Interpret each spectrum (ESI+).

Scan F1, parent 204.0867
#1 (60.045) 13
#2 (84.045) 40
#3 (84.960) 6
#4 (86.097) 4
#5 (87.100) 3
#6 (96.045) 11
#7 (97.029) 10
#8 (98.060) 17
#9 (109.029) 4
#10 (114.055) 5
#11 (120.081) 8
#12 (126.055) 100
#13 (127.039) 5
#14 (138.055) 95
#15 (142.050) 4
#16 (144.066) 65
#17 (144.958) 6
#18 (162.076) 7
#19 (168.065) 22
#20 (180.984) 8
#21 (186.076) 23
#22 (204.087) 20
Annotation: Ion formula C8H14NO5+; adduct and structure open. May be an in-source fragment. (p = 1.00). Retention 1.2 min.
Peak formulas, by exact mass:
m/z 60.045 C2H6NO+ (C6H8O4 lost)
m/z 84.045 C4H6NO+ (C4H8O4 lost)
m/z 86.097 C5H12N+ (C3H2O5 lost)
m/z 96.045 C5H6NO+ (C3H8O4 lost)
m/z 97.029 C5H5O2+ (C3H9NO3 lost)
m/z 98.060 C5H8NO+ (C3H6O4 lost)
m/z 109.029 C6H5O2+ (C2H9NO3 lost)
m/z 114.055 C5H8NO2+ (C3H6O3 lost)
m/z 126.055 C6H8NO2+ (C2H6O3 lost)
m/z 127.039 C6H7O3+ (C2H7NO2 lost)
m/z 138.055 C7H8NO2+ (CH6O3 lost)
m/z 144.066 C6H10NO3+ (C2H4O2 lost)
m/z 162.076 C6H12NO4+ (C2H2O lost)
m/z 168.065 C8H10NO3+ (2 H2O lost)
m/z 186.076 C8H12NO4+ (H2O lost)
m/z 204.087 C8H14NO5+ (precursor)

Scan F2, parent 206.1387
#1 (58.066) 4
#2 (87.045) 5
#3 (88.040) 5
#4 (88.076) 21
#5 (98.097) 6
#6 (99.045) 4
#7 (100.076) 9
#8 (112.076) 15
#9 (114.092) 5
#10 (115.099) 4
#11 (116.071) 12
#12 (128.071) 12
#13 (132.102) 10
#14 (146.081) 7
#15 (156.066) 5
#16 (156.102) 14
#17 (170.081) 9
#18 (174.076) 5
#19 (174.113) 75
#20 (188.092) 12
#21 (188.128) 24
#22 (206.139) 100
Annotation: Ion formula C9H20NO4+; adduct and structure open. (p = 1.00). Retention 0.7 min.
Peak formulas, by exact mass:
m/z 58.066 C3H8N+ (C6H12O4 lost)
m/z 87.045 C4H7O2+ (C5H13NO2 lost)
m/z 88.040 C3H6NO2+ (C6H14O2 lost)
m/z 88.076 C4H10NO+ (C5H10O3 lost)
m/z 98.097 C6H12N+ (C3H8O4 lost)
m/z 99.045 C5H7O2+ (C4H13NO2 lost)
m/z 100.076 C5H10NO+ (C4H10O3 lost)
m/z 112.076 C6H10NO+ (C3H10O3 lost)
m/z 114.092 C6H12NO+ (C3H8O3 lost)
m/z 116.071 C5H10NO2+ (C4H10O2 lost)
m/z 128.071 C6H10NO2+ (C3H10O2 lost)
m/z 132.102 C6H14NO2+ (C3H6O2 lost)
m/z 146.081 C6H12NO3+ (C3H8O lost)
m/z 156.102 C8H14NO2+ (CH6O2 lost)
m/z 174.113 C8H16NO3+ (CH4O lost)
m/z 188.128 C9H18NO3+ (H2O lost)
m/z 206.139 C9H20NO4+ (precursor)

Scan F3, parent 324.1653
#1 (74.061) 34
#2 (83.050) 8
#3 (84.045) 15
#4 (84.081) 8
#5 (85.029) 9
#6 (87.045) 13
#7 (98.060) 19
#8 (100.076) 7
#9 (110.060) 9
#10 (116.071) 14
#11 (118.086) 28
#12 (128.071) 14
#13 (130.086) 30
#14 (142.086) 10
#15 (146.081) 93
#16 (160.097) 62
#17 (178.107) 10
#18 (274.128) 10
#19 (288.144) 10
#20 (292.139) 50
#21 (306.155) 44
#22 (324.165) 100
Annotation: Ion formula C13H26NO8+; adduct and structure open. (p = 0.98). Retention 0.7 min.
Peak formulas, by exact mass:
m/z 74.061 C3H8NO+
m/z 83.050 C5H7O+
m/z 84.045 C4H6NO+
m/z 84.081 C5H10N+
m/z 85.029 C4H5O2+
m/z 87.045 C4H7O2+
m/z 98.060 C5H8NO+
m/z 100.076 C5H10NO+
m/z 110.060 C6H8NO+
m/z 116.071 C5H10NO2+
m/z 118.086 C5H12NO2+
m/z 128.071 C6H10NO2+ (C7H16O6 lost)
m/z 130.086 C6H12NO2+ (C7H14O6 lost)
m/z 142.086 C7H12NO2+ (C6H14O6 lost)
m/z 146.081 C6H12NO3+ (C7H14O5 lost)
m/z 160.097 C7H14NO3+ (C6H12O5 lost)
m/z 178.107 C7H16NO4+ (C6H10O4 lost)
m/z 274.128 C12H20NO6+ (CH6O2 lost)
m/z 288.144 C13H22NO6+ (2 H2O lost)
m/z 292.139 C12H22NO7+ (CH4O lost)
m/z 306.155 C13H24NO7+ (H2O lost)
m/z 324.165 C13H26NO8+ (precursor)

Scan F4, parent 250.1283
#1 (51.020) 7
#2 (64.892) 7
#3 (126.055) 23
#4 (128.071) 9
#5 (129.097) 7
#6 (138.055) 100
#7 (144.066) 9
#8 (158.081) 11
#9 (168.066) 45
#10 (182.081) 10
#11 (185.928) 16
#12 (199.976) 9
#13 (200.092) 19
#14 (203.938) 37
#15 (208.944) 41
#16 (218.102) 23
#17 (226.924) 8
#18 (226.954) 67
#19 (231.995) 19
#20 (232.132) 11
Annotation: Ion C10H20NO6+, likely [M+H]+ of C10H19NO6; structure open. Class: Organooxygen compounds. (p = 0.95). Retention 1.4 min.
Chance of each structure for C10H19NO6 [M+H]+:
COC1OC(CO)C(O)C(OC)C1NC(C)=O: 23%
COC1OC(CO)C(OC)C(O)C1NC(C)=O: 9%
COCC1OC(OC)C(NC(C)=O)C(O)C1O: 9%
other: 59%
Peak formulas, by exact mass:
m/z 126.055 C6H8NO2+ (C4H12O4 lost)
m/z 128.071 C6H10NO2+ (C4H10O4 lost)
m/z 138.055 C7H8NO2+ (C3H12O4 lost)
m/z 144.066 C6H10NO3+ (C4H10O3 lost)
m/z 158.081 C7H12NO3+ (C3H8O3 lost)
m/z 168.066 C8H10NO3+ (C2H10O3 lost)
m/z 182.081 C9H12NO3+ (CH8O3 lost)
m/z 200.092 C9H14NO4+ (CH6O2 lost)
m/z 218.102 C9H16NO5+ (CH4O lost)

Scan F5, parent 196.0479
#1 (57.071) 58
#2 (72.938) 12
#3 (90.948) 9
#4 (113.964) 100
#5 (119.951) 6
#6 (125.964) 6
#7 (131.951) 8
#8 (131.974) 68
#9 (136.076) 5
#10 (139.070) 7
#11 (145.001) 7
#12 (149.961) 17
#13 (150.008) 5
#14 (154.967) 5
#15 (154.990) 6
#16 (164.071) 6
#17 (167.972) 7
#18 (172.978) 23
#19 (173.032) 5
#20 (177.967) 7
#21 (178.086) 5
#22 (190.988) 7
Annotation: Unassigned. Retention 0.5 min.

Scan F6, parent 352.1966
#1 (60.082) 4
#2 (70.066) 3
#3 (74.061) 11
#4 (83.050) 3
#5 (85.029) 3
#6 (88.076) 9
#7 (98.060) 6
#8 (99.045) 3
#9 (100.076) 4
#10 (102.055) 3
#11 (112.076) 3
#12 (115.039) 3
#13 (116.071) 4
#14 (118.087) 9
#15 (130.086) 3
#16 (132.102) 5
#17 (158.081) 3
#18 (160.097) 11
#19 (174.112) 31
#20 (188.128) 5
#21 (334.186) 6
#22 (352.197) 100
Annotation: Ion formula C15H30NO8+; adduct and structure open. Class: Organooxygen compounds. (p = 0.99). Retention 0.8 min.
Peak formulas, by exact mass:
m/z 60.082 C3H10N+
m/z 70.066 C4H8N+
m/z 74.061 C3H8NO+
m/z 83.050 C5H7O+
m/z 85.029 C4H5O2+
m/z 88.076 C4H10NO+
m/z 98.060 C5H8NO+
m/z 99.045 C5H7O2+
m/z 100.076 C5H10NO+
m/z 102.055 C4H8NO2+
m/z 112.076 C6H10NO+
m/z 115.039 C5H7O3+
m/z 116.071 C5H10NO2+
m/z 118.087 C5H12NO2+
m/z 130.086 C6H12NO2+
m/z 132.102 C6H14NO2+
m/z 158.081 C7H12NO3+ (C8H18O5 lost)
m/z 160.097 C7H14NO3+ (C8H16O5 lost)
m/z 174.112 C8H16NO3+ (C7H14O5 lost)
m/z 188.128 C9H18NO3+ (C6H12O5 lost)
m/z 334.186 C15H28NO7+ (H2O lost)
m/z 352.197 C15H30NO8+ (precursor)

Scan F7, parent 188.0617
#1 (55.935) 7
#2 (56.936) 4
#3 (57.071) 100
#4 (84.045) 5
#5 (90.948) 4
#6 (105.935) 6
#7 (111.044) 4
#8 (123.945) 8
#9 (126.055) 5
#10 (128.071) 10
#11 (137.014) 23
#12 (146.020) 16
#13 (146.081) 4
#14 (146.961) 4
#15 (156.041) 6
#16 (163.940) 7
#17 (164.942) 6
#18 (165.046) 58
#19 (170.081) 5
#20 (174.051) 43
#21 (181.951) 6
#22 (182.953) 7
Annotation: No confident match or formula. Retention 0.5 min.

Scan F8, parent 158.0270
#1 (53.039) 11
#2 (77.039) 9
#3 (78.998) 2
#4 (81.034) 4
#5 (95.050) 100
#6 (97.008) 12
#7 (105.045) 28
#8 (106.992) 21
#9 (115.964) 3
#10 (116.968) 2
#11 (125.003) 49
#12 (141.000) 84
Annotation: Ion formula C6H8NO2S+; adduct and structure open. (p = 1.00). Retention 0.3 min.
Peak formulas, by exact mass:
m/z 53.039 C4H5+ (C2H3NO2S lost)
m/z 77.039 C6H5+ (H3NO2S lost)
m/z 95.050 C6H7O+ (HNOS lost)
m/z 141.000 C6H5O2S+ (NH3 lost)

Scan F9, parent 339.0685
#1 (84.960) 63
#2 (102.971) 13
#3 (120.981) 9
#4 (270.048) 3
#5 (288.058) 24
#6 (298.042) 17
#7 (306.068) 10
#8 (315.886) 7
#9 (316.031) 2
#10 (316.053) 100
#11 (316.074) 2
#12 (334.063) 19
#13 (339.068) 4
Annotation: Unassigned. Retention 1.1 min.

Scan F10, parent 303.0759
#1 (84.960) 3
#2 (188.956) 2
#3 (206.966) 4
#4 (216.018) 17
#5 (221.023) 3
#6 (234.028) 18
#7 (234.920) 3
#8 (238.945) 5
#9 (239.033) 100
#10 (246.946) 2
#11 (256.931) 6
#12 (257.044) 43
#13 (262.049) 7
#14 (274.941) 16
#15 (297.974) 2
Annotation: Not annotated. Retention 0.6 min.

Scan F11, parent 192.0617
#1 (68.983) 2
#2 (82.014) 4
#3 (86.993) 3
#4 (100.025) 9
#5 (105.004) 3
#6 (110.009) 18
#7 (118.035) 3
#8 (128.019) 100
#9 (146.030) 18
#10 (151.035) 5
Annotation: No confident match or formula. Retention 0.6 min.

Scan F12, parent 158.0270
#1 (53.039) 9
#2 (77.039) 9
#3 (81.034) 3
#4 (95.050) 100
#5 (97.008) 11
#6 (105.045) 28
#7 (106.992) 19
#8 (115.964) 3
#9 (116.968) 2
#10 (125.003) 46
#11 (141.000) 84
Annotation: Ion formula C6H8NO2S+; adduct and structure open. Class: Benzene and substituted derivatives. (p = 1.00). Retention 0.1 min.
Peak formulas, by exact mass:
m/z 53.039 C4H5+ (C2H3NO2S lost)
m/z 77.039 C6H5+ (H3NO2S lost)
m/z 95.050 C6H7O+ (HNOS lost)
m/z 141.000 C6H5O2S+ (NH3 lost)

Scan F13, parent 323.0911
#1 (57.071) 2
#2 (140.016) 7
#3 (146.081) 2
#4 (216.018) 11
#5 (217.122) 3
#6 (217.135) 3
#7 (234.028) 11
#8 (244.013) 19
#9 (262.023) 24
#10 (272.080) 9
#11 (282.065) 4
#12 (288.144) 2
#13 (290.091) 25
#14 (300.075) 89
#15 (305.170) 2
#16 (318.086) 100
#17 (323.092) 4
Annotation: No confident match or formula. Retention 0.6 min.

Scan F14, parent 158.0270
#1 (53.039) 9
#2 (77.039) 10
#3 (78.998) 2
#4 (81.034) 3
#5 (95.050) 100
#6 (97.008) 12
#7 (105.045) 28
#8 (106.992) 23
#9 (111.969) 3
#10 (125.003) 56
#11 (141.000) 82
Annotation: Ion formula C6H8NO2S+; adduct and structure open. Class: Benzene and substituted derivatives. (p = 1.00). Retention 1.6 min.
Peak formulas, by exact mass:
m/z 53.039 C4H5+ (C2H3NO2S lost)
m/z 77.039 C6H5+ (H3NO2S lost)
m/z 95.050 C6H7O+ (HNOS lost)
m/z 141.000 C6H5O2S+ (NH3 lost)

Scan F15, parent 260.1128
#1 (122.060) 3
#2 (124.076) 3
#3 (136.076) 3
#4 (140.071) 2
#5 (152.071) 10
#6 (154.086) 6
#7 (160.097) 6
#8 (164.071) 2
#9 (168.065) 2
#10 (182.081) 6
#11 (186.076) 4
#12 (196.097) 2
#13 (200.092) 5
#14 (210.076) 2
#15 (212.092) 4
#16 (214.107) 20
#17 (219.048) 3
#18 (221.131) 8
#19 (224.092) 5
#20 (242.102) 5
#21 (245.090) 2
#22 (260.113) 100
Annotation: Ion C11H18NO6+, likely [M+H]+ of C11H17NO6; structure open. Class: Carboxylic acids and derivatives. (p = 0.95). Retention 1.4 min.
Peak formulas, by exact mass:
m/z 122.060 C7H8NO+ (C4H10O5 lost)
m/z 124.076 C7H10NO+ (C4H8O5 lost)
m/z 136.076 C8H10NO+ (C3H8O5 lost)
m/z 140.071 C7H10NO2+ (C4H8O4 lost)
m/z 152.071 C8H10NO2+ (C3H8O4 lost)
m/z 154.086 C8H12NO2+ (C3H6O4 lost)
m/z 160.097 C7H14NO3+ (C4H4O3 lost)
m/z 164.071 C9H10NO2+ (C2H8O4 lost)
m/z 168.065 C8H10NO3+ (C3H8O3 lost)
m/z 182.081 C9H12NO3+ (C2H6O3 lost)
m/z 186.076 C8H12NO4+ (C3H6O2 lost)
m/z 196.097 C10H14NO3+ (CH2O2 + H2O lost)
m/z 200.092 C9H14NO4+ (C2H4O2 lost)
m/z 210.076 C10H12NO4+ (CH6O2 lost)
m/z 212.092 C10H14NO4+ (CH4O2 lost)
m/z 214.107 C10H16NO4+ (CH2O2 lost)
m/z 224.092 C11H14NO4+ (2 H2O lost)
m/z 242.102 C11H16NO5+ (H2O lost)
m/z 260.113 C11H18NO6+ (precursor)

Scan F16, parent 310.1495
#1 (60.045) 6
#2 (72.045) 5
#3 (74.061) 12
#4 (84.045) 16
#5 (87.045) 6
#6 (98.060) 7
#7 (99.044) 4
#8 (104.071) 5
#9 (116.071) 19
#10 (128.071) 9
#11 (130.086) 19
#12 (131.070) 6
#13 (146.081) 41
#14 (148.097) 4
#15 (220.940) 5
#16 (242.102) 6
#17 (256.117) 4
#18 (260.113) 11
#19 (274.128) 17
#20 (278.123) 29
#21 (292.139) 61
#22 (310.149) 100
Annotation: Ion formula C12H24NO8+; adduct and structure open. (p = 1.00). Retention 0.7 min.
Peak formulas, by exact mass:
m/z 60.045 C2H6NO+
m/z 72.045 C3H6NO+
m/z 74.061 C3H8NO+
m/z 84.045 C4H6NO+
m/z 87.045 C4H7O2+
m/z 98.060 C5H8NO+
m/z 99.044 C5H7O2+
m/z 104.071 C4H10NO2+
m/z 116.071 C5H10NO2+ (C7H14O6 lost)
m/z 128.071 C6H10NO2+ (C6H14O6 lost)
m/z 130.086 C6H12NO2+ (C6H12O6 lost)
m/z 131.070 C6H11O3+ (C6H13NO5 lost)
m/z 146.081 C6H12NO3+ (C6H12O5 lost)
m/z 148.097 C6H14NO3+ (C6H10O5 lost)
m/z 242.102 C11H16NO5+ (CH8O3 lost)
m/z 260.113 C11H18NO6+ (CH6O2 lost)
m/z 274.128 C12H20NO6+ (2 H2O lost)
m/z 278.123 C11H20NO7+ (CH4O lost)
m/z 292.139 C12H22NO7+ (H2O lost)
m/z 310.149 C12H24NO8+ (precursor)

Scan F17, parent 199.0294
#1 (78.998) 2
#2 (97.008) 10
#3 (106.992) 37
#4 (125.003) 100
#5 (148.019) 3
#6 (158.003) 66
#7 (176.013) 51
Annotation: Unknown. Retention 0.5 min.

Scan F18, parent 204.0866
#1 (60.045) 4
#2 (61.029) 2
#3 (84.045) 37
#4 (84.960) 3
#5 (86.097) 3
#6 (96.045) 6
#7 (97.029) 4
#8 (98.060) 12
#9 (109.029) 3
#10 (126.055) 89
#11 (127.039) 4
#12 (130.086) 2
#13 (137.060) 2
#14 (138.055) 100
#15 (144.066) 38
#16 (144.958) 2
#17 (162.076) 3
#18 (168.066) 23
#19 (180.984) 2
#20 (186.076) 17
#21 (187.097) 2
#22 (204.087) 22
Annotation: Ion formula C8H14NO5+; adduct and structure open. Class: Organooxygen compounds. May be an in-source fragment. (p = 1.00). Retention 1.3 min.
Peak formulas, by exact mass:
m/z 84.045 C4H6NO+ (C4H8O4 lost)
m/z 96.045 C5H6NO+ (C3H8O4 lost)
m/z 98.060 C5H8NO+ (C3H6O4 lost)
m/z 126.055 C6H8NO2+ (C2H6O3 lost)
m/z 138.055 C7H8NO2+ (CH6O3 lost)
m/z 144.066 C6H10NO3+ (C2H4O2 lost)
m/z 168.066 C8H10NO3+ (2 H2O lost)
m/z 186.076 C8H12NO4+ (H2O lost)
m/z 204.087 C8H14NO5+ (precursor)

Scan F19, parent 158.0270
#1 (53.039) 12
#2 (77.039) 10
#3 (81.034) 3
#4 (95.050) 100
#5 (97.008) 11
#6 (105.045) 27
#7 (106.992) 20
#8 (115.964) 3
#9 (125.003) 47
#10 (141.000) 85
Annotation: Ion formula C6H8NO2S+; adduct and structure open. (p = 1.00). Retention 0.2 min.
Peak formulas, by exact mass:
m/z 53.039 C4H5+ (C2H3NO2S lost)
m/z 77.039 C6H5+ (H3NO2S lost)
m/z 95.050 C6H7O+ (HNOS lost)
m/z 141.000 C6H5O2S+ (NH3 lost)

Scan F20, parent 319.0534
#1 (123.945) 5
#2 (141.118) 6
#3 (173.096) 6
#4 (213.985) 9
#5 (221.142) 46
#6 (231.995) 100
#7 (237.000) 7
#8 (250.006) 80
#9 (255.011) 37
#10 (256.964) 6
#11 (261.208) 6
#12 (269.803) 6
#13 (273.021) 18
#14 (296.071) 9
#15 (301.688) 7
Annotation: Unassigned. Retention 0.2 min.

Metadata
Source given for the study: Synechococcus and Environmental
MS platform: Q-Exactive HF
Preparation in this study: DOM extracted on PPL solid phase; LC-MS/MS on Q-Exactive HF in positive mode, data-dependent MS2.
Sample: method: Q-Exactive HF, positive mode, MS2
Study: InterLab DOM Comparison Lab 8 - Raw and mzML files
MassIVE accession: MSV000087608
